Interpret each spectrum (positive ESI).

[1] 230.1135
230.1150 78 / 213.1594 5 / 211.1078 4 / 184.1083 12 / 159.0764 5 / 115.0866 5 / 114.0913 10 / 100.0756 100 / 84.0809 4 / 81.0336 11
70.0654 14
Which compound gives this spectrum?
The ion is C9H16N3O4+. Estimated probability 0.92. RT 0.4 min.
Annotated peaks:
- 70.0654: C4H8N+
- 81.0336: C5H5O+
- 84.0809: C5H10N+
- 100.0756: C5H10NO+
- 114.0913: C6H12NO+
- 115.0866: C5H11N2O+
- 159.0764: C6H11N2O3+ loss of C3H5NO
- 184.1083: C8H14N3O2+ loss of CH2O2
- 230.1150: C9H16N3O4+ precursor

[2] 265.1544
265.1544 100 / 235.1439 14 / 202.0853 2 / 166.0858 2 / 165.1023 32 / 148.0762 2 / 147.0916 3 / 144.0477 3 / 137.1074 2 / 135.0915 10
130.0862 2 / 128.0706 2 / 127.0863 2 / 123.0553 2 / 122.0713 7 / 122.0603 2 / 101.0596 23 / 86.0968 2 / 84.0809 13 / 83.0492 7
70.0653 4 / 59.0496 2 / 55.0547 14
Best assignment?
The ion is C14H21N2O3+. Another ion of the same compound would help confirm this. Estimated probability 0.97. RT 0.4 min.
Annotated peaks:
- 55.0547: C4H7+
- 59.0496: C3H7O+
- 70.0653: C4H8N+
- 83.0492: C5H7O+
- 84.0809: C5H10N+
- 86.0968: C5H12N+
- 101.0596: C5H9O2+
- 122.0603: C7H8NO+
- 123.0553: C6H7N2O+
- 127.0863: C6H11N2O+
- 128.0706: C6H10NO2+
- 130.0862: C6H12NO2+
- 135.0915: C8H11N2+
- 137.1074: C8H13N2+
- 147.0916: C9H11N2+
- 148.0762: C9H10NO+
- 165.1023: C9H13N2O+
- 166.0858: C9H12NO2+ loss of C5H9NO
- 202.0853: C12H12NO2+ loss of C2H9NO
- 235.1439: C13H19N2O2+ loss of CH2O
- 265.1544: C14H21N2O3+ precursor

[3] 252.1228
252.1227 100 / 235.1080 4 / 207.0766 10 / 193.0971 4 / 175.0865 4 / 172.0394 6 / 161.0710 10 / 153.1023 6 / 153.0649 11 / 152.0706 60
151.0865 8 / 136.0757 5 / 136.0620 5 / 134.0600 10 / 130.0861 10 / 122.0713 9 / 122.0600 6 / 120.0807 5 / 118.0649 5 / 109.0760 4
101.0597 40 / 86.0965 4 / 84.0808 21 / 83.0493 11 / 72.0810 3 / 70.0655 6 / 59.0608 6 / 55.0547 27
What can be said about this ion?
The ion is C13H18NO4+. Estimated probability 0.99. RT 0.4 min.
Annotated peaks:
- 55.0547: C4H7+
- 70.0655: C4H8N+
- 72.0810: C4H10N+
- 83.0493: C5H7O+
- 84.0808: C5H10N+
- 86.0965: C5H12N+
- 101.0597: C5H9O2+
- 118.0649: C8H8N+
- 120.0807: C8H10N+
- 122.0600: C7H8NO+
- 130.0861: C6H12NO2+
- 134.0600: C8H8NO+
- 136.0757: C8H10NO+
- 152.0706: C8H10NO2+
- 172.0394: C10H6NO2+ loss of C3H12O2
- 252.1227: C13H18NO4+ precursor

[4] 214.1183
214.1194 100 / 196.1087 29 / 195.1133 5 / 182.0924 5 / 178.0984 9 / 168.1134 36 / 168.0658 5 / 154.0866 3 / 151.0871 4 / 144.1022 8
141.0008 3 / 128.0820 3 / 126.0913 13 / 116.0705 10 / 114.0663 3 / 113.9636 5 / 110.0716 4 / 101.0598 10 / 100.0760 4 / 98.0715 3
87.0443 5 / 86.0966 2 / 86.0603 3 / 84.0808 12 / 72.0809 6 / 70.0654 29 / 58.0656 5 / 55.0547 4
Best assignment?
Likely formula C9H15N3O3 ([M+H]+, ion C9H16N3O3+). Estimated probability 0.88. RT 0.4 min.
Annotated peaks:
- 55.0547: C4H7+
- 58.0656: C3H8N+
- 70.0654: C4H8N+
- 72.0809: C4H10N+
- 84.0808: C5H10N+
- 86.0603: C4H8NO+
- 86.0966: C5H12N+
- 87.0443: C4H7O2+
- 98.0715: C4H8N3+
- 100.0760: C5H10NO+
- 101.0598: C5H9O2+
- 110.0716: C5H8N3+
- 114.0663: C4H8N3O+
- 116.0705: C5H10NO2+ loss of C4H6N2O
- 126.0913: C7H12NO+ loss of C2H4N2O2
- 128.0820: C5H10N3O+ loss of C4H6O2
- 144.1022: C7H14NO2+ loss of C2H2N2O
- 151.0871: C8H11N2O+ loss of CH5NO2
- 154.0866: C8H12NO2+ loss of CH4N2O
- 168.0658: C8H10NO3+ loss of CH6N2
- 168.1134: C8H14N3O+ loss of CH2O2
- 178.0984: C9H12N3O+ loss of 2 H2O
- 182.0924: C8H12N3O2+ loss of CH4O
- 196.1087: C9H14N3O2+ loss of H2O
- 214.1194: C9H16N3O3+ precursor
Chance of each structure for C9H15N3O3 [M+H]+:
- 8% CC(C)C(NC(=O)C=CC(=N)N)C(=O)O (in silico)
- 3% CC(CO)NC(Cc1cnc[nH]1)C(=O)O
- 89% not listed

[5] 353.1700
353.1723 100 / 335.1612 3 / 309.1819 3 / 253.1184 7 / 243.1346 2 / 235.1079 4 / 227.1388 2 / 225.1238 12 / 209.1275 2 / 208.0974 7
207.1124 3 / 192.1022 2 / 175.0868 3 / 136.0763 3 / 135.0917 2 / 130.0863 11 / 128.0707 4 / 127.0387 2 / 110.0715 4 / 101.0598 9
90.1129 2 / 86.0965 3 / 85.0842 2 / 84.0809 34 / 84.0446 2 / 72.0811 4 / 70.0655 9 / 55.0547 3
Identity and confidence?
Best ion formula, uncertain: C17H25N2O6+. Estimated probability 0.53. RT 0.4 min.
Annotated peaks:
- 55.0547: C4H7+
- 70.0655: C4H8N+
- 72.0811: C4H10N+
- 84.0446: C4H6NO+
- 84.0809: C5H10N+
- 86.0965: C5H12N+
- 101.0598: C5H9O2+
- 127.0387: C6H7O3+
- 128.0707: C6H10NO2+
- 130.0863: C6H12NO2+
- 135.0917: C8H11N2+
- 136.0763: C8H10NO+
- 175.0868: C10H11N2O+
- 192.1022: C11H14NO2+
- 207.1124: C11H15N2O2+
- 208.0974: C11H14NO3+
- 209.1275: C11H17N2O2+
- 225.1238: C11H17N2O3+
- 227.1388: C11H19N2O3+
- 235.1079: C12H15N2O3+
- 243.1346: C11H19N2O4+
- 253.1184: C12H17N2O4+
- 309.1819: C16H25N2O4+ loss of CO2
- 335.1612: C17H23N2O5+ loss of H2O
- 353.1723: C17H25N2O6+ precursor

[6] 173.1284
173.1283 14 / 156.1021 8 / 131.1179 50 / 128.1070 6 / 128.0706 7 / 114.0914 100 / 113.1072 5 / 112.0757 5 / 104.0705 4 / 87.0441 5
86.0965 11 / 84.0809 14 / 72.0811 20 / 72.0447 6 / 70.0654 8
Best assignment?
C8H16N2O2, seen as [M+H]+. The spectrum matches N-(4-acetamidobutyl)acetamide, CC(=O)NCCCCNC(C)=O (MSI level 2). Compound class: Organic acids and derivatives > Carboxylic acids and derivatives. RT 0.5 min.
Annotated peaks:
- 70.0654: C4H8N+
- 72.0447: C3H6NO+
- 72.0811: C4H10N+
- 84.0809: C5H10N+ loss of C3H7NO2
- 86.0965: C5H12N+ loss of C3H5NO2
- 87.0441: C4H7O2+ loss of C4H10N2
- 104.0705: C4H10NO2+ loss of C4H7N
- 112.0757: C6H10NO+ loss of C2H7NO
- 113.1072: C6H13N2+ loss of C2H4O2
- 114.0914: C6H12NO+ (piece *CCCCNC(C)=O)
- 128.0706: C6H10NO2+ loss of C2H7N
- 128.1070: C7H14NO+ loss of CH3NO
- 131.1179: C6H15N2O+ loss of C2H2O
- 173.1283: C8H17N2O2+ precursor

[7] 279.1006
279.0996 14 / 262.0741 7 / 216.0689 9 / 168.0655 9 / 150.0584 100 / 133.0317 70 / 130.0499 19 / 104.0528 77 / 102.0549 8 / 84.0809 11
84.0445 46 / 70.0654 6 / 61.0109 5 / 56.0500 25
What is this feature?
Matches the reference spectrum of gamma-Glutamylmethionine. Formula C10H18N2O5S, ion [M+H]+, structure CSCCC(NC(=O)CCC(N)C(=O)O)C(=O)O. Compound class: Organic acids and derivatives > Carboxylic acids and derivatives. RT 0.5 min.
Annotated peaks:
- 56.0500: C3H6N+
- 61.0109: C2H5S+
- 84.0445: C4H6NO+
- 102.0549: C4H8NO2+ (piece *CCC(N)C(=O)O)
- 104.0528: C4H10NS+
- 130.0499: C5H8NO3+ (piece *C(=O)CCC(N)C(=O)O)
- 133.0317: C5H9O2S+ (piece *C(CCSC)C(=O)O)
- 150.0584: C5H12NO2S+ (piece *NC(CCSC)C(=O)O)
- 168.0655: C8H10NO3+
- 216.0689: C9H14NO3S+ loss of CH5NO2
- 262.0741: C10H16NO5S+ loss of NH3
- 279.0996: C10H19N2O5S+ precursor

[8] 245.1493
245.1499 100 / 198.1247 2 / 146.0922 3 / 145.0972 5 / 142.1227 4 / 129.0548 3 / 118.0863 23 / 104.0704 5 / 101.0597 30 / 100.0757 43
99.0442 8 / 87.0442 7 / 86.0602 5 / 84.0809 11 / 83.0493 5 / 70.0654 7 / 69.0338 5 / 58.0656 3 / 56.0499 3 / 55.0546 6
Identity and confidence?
Likely formula C11H20N2O4 ([M+H]+, ion C11H21N2O4+). Estimated probability 0.73. RT 0.5 min.
Annotated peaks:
- 55.0546: C4H7+
- 56.0499: C3H6N+
- 58.0656: C3H8N+
- 69.0338: C4H5O+
- 70.0654: C4H8N+
- 83.0493: C5H7O+
- 84.0809: C5H10N+
- 86.0602: C4H8NO+
- 87.0442: C4H7O2+
- 99.0442: C5H7O2+
- 100.0757: C5H10NO+
- 101.0597: C5H9O2+
- 104.0704: C4H10NO2+
- 118.0863: C5H12NO2+
- 129.0548: C6H9O3+
- 142.1227: C8H16NO+
- 145.0972: C6H13N2O2+
- 245.1499: C11H21N2O4+ precursor

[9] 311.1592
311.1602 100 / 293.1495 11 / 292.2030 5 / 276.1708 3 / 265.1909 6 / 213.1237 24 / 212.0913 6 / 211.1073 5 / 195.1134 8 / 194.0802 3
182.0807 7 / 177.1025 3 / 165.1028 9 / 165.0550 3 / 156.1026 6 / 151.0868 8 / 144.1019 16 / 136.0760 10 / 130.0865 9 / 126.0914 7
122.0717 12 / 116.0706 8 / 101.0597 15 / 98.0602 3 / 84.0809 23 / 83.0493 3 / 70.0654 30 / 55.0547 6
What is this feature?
Likely formula C15H22N2O5 ([M+H]+, ion C15H23N2O5+). Estimated probability 0.75. RT 0.5 min.
Annotated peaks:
- 55.0547: C4H7+
- 70.0654: C4H8N+
- 83.0493: C5H7O+
- 84.0809: C5H10N+
- 98.0602: C5H8NO+
- 101.0597: C5H9O2+
- 116.0706: C5H10NO2+
- 122.0717: C8H10O+•
- 126.0914: C7H12NO+
- 130.0865: C6H12NO2+
- 136.0760: C8H10NO+
- 144.1019: C7H14NO2+
- 151.0868: C8H11N2O+
- 156.1026: C8H14NO2+
- 165.0550: C9H9O3+
- 165.1028: C9H13N2O+
- 177.1025: C10H13N2O+
- 182.0807: C9H12NO3+
- 194.0802: C10H12NO3+
- 195.1134: C10H15N2O2+
- 211.1073: C10H15N2O3+
- 212.0913: C10H14NO4+ loss of C5H9NO
- 213.1237: C10H17N2O3+ loss of C5H6O2
- 293.1495: C15H21N2O4+ loss of H2O
- 311.1602: C15H23N2O5+ precursor
Chance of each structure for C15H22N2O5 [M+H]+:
- 11% NCCCCC(NC(Cc1ccc(O)cc1)C(=O)O)C(=O)O
- 89% not listed

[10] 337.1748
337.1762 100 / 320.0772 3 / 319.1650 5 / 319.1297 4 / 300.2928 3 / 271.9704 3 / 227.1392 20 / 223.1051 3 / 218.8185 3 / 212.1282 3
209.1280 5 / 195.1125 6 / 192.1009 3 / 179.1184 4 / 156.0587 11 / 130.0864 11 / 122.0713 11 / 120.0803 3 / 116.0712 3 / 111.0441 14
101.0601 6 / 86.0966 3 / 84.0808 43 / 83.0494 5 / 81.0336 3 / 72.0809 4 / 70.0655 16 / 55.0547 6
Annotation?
Best ion formula, uncertain: C17H25N2O5+. Another ion of the same compound would help confirm this. Estimated probability 0.56. RT 0.5 min.
Annotated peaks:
- 55.0547: C4H7+
- 70.0655: C4H8N+
- 72.0809: C4H10N+
- 81.0336: C5H5O+
- 83.0494: C5H7O+
- 84.0808: C5H10N+
- 86.0966: C5H12N+
- 101.0601: C5H9O2+
- 111.0441: C6H7O2+
- 116.0712: C5H10NO2+
- 120.0803: C8H10N+
- 130.0864: C6H12NO2+
- 179.1184: C10H15N2O+
- 192.1009: C11H14NO2+
- 195.1125: C10H15N2O2+
- 209.1280: C11H17N2O2+
- 212.1282: C11H18NO3+
- 227.1392: C11H19N2O3+
- 319.1650: C17H23N2O4+ loss of H2O
- 337.1762: C17H25N2O5+ precursor

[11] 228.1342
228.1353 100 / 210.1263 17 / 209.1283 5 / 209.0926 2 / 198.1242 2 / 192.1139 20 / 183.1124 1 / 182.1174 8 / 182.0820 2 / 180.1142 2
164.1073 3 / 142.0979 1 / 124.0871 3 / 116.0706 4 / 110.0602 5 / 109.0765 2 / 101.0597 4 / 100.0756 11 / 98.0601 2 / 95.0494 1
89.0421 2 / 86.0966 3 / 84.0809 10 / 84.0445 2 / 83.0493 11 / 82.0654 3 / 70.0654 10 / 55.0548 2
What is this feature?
The ion is C10H18N3O3+. Another ion of the same compound would help confirm this. Estimated probability 0.91. RT 0.5 min.
Annotated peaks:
- 55.0548: C4H7+
- 70.0654: C4H8N+
- 82.0654: C5H8N+
- 83.0493: C5H7O+
- 84.0445: C4H6NO+
- 84.0809: C5H10N+
- 86.0966: C5H12N+
- 95.0494: C6H7O+
- 98.0601: C5H8NO+
- 100.0756: C5H10NO+
- 101.0597: C5H9O2+
- 109.0765: C6H9N2+
- 110.0602: C6H8NO+
- 116.0706: C5H10NO2+
- 124.0871: C6H10N3+
- 142.0979: C6H12N3O+ loss of C4H6O2
- 182.0820: C9H12NO3+ loss of CH6N2
- 183.1124: C9H15N2O2+ loss of CH3NO
- 192.1139: C10H14N3O+ loss of 2 H2O
- 198.1242: C9H16N3O2+ loss of CH2O
- 228.1353: C10H18N3O3+ precursor

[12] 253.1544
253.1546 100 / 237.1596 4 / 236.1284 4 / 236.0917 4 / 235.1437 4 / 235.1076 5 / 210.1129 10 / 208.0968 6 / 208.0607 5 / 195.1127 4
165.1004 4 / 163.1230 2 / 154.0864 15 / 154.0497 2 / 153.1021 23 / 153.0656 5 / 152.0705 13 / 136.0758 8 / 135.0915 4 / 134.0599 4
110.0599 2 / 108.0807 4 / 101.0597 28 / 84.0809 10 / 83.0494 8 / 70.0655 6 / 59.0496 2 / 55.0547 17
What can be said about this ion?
The ion is C13H21N2O3+. Estimated probability 0.98. RT 0.5 min.
Annotated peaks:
- 55.0547: C4H7+
- 59.0496: C3H7O+
- 70.0655: C4H8N+
- 83.0494: C5H7O+
- 84.0809: C5H10N+
- 101.0597: C5H9O2+
- 108.0807: C7H10N+
- 110.0599: C6H8NO+
- 134.0599: C8H8NO+
- 135.0915: C8H11N2+
- 136.0758: C8H10NO+
- 152.0705: C8H10NO2+
- 153.0656: C7H9N2O2+
- 153.1021: C8H13N2O+
- 154.0497: C7H8NO3+ loss of C6H13N
- 154.0864: C8H12NO2+ loss of C5H9NO
- 163.1230: C10H15N2+ loss of C3H6O3
- 195.1127: C10H15N2O2+ loss of C3H6O
- 208.0968: C11H14NO3+ loss of C2H7N
- 210.1129: C11H16NO3+ loss of C2H5N
- 235.1437: C13H19N2O2+ loss of H2O
- 236.1284: C13H18NO3+ loss of NH3
- 253.1546: C13H21N2O3+ precursor

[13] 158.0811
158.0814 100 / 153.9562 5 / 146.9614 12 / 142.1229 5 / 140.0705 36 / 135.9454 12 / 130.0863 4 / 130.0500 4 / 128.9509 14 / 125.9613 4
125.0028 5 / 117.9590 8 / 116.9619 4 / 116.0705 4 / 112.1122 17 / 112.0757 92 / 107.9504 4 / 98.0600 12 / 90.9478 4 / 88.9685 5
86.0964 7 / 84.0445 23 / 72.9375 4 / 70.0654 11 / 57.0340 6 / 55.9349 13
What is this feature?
The ion is C7H12NO3+. Estimated probability 0.97. RT 0.5 min.
Annotated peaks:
- 57.0340: C3H5O+
- 70.0654: C4H8N+ loss of C3H4O3
- 84.0445: C4H6NO+ loss of C3H6O2
- 86.0964: C5H12N+ loss of C2O3
- 98.0600: C5H8NO+ loss of C2H4O2
- 112.0757: C6H10NO+ loss of CH2O2
- 116.0705: C5H10NO2+ loss of C2H2O
- 130.0500: C5H8NO3+ loss of C2H4
- 130.0863: C6H12NO2+ loss of CO
- 140.0705: C7H10NO2+ loss of H2O
- 158.0814: C7H12NO3+ precursor

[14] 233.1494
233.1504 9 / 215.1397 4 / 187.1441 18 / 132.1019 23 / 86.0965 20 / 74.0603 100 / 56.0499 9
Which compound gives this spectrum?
The ion is C10H21N2O4+. Estimated probability 1.00. RT 0.6 min.
Annotated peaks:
- 56.0499: C3H6N+
- 74.0603: C3H8NO+
- 86.0965: C5H12N+
- 132.1019: C6H14NO2+
- 187.1441: C9H19N2O2+ loss of CH2O2
- 215.1397: C10H19N2O3+ loss of H2O
- 233.1504: C10H21N2O4+ precursor

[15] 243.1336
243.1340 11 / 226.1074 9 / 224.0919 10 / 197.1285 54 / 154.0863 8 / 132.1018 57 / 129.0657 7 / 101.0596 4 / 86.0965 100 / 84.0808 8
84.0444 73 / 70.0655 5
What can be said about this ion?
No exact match. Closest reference: Pyroglutamylvaline, CC(C)C(NC(=O)C1CCC(=O)N1)C(=O)O ([M+H]+ 229.1183), shifted by +14.0157 (+CH2). So [M+H]+ of C11H18N2O4. Likely change: one more CH2 (methylated form or homolog). The scaffold is a hypothesis. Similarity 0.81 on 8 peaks. RT 0.6 min.
Annotated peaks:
- 70.0655: C4H8N+
- 84.0444: C4H6NO+
- 84.0808: C5H10N+
- 86.0965: C5H12N+
- 129.0657: C5H9N2O2+
- 132.1018: C6H14NO2+
- 197.1285: C10H17N2O2+ loss of CH2O2
- 243.1340: C11H19N2O4+ precursor

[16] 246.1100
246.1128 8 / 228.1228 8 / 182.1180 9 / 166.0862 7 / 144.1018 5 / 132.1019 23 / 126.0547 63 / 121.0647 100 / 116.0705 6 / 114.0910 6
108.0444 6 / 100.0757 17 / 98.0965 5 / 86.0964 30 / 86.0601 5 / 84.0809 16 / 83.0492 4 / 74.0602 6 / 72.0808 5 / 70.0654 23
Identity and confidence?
The ion is C14H16NO3+. Estimated probability 0.91. RT 0.7 min.
Annotated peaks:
- 70.0654: C4H8N+
- 72.0808: C4H10N+
- 74.0602: C3H8NO+
- 83.0492: C5H7O+
- 84.0809: C5H10N+
- 86.0601: C4H8NO+
- 98.0965: C6H12N+
- 100.0757: C5H10NO+
- 108.0444: C6H6NO+
- 114.0910: C6H12NO+
- 116.0705: C5H10NO2+
- 121.0647: C8H9O+
- 126.0547: C6H8NO2+
- 166.0862: C9H12NO2+ loss of C5H4O
- 246.1128: C14H16NO3+ precursor

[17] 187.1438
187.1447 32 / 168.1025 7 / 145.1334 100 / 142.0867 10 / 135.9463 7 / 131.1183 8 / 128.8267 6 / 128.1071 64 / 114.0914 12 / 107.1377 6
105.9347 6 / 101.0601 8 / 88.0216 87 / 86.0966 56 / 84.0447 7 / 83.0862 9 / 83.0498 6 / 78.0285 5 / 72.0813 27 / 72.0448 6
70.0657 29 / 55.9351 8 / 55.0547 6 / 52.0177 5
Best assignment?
Likely formula C9H18N2O2 ([M+H]+, ion C9H19N2O2+). Class: Carboxylic acids and derivatives. Estimated probability 0.91. RT 0.7 min.
Annotated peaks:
- 52.0177: C3H2N+
- 55.0547: C4H7+
- 70.0657: C4H8N+
- 72.0448: C3H6NO+
- 72.0813: C4H10N+
- 83.0498: C5H7O+
- 83.0862: C6H11+
- 84.0447: C4H6NO+
- 86.0966: C5H12N+
- 101.0601: C5H9O2+ loss of C4H10N2
- 114.0914: C6H12NO+ loss of C3H7NO
- 128.1071: C7H14NO+ loss of C2H5NO
- 131.1183: C6H15N2O+ loss of C3H4O
- 142.0867: C7H12NO2+ loss of C2H7N
- 145.1334: C7H17N2O+ loss of C2H2O
- 187.1447: C9H19N2O2+ precursor
Chance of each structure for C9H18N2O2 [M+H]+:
- 20% N-(4-acetamidobutyl)propanamide, CCC(=O)NCCCCNC(C)=O (in silico)
- 80% not listed

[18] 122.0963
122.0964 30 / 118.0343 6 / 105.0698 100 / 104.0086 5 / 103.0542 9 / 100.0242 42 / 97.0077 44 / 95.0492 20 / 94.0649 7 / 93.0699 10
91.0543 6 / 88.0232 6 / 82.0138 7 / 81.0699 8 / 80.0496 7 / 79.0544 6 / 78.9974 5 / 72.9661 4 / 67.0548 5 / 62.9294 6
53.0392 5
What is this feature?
The ion is C8H12N+. Class: Benzene and substituted derivatives. Estimated probability 1.00. RT 0.7 min.
Annotated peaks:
- 53.0392: C4H5+ loss of C4H7N
- 67.0548: C5H7+ loss of C3H5N
- 79.0544: C6H7+ loss of C2H5N
- 80.0496: C5H6N+ loss of C3H6
- 81.0699: C6H9+ loss of C2H3N
- 91.0543: C7H7+ loss of CH5N
- 93.0699: C7H9+ loss of CH3N
- 94.0649: C6H8N+ loss of C2H4
- 105.0698: C8H9+ loss of NH3
- 122.0964: C8H12N+ precursor

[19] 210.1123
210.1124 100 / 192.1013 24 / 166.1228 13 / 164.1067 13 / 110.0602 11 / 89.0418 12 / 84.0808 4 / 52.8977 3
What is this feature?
Likely formula C11H15NO3 ([M+H]+, ion C11H16NO3+). Estimated probability 0.92. RT 0.8 min.
Annotated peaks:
- 84.0808: C5H10N+
- 110.0602: C6H8NO+
- 164.1067: C10H14NO+ loss of CH2O2
- 166.1228: C10H16NO+ loss of CO2
- 192.1013: C11H14NO2+ loss of H2O
- 210.1124: C11H16NO3+ precursor

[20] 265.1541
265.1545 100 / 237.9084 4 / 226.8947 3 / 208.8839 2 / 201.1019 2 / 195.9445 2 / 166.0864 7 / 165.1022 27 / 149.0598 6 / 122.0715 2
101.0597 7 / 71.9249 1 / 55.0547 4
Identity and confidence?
The ion is C14H21N2O3+. Estimated probability 0.99. RT 0.9 min.
Annotated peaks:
- 55.0547: C4H7+
- 101.0597: C5H9O2+
- 149.0598: C9H9O2+
- 165.1022: C9H13N2O+
- 166.0864: C9H12NO2+ loss of C5H9NO
- 201.1019: C12H13N2O+ loss of C2H8O2
- 265.1545: C14H21N2O3+ precursor

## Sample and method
Organism: Rattus norvegicus
Acquired on: Q Exactive
Preparation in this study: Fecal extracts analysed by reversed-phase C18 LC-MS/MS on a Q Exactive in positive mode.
Material: feces
Treatment: prebiotic diet
Project: ONR Primary - Rat - fecal
Accession: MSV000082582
